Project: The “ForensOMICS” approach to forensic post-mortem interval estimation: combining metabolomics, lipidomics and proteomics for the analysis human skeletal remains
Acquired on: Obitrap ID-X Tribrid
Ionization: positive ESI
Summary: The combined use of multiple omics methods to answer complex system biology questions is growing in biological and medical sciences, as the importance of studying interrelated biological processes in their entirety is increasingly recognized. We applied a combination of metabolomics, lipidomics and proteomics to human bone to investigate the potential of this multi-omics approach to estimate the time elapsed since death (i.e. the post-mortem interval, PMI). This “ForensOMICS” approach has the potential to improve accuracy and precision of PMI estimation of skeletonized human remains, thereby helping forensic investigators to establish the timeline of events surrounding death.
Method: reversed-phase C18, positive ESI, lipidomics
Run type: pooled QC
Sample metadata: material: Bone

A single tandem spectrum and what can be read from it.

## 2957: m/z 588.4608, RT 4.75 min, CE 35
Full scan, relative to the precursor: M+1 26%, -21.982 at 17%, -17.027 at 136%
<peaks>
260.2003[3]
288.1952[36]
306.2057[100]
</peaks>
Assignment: Best ion formula, uncertain: C36H62NO5+. Estimated probability 0.66.
Peak assignments: 288.1952 C18H26NO2+ | 306.2057 C18H28NO3+
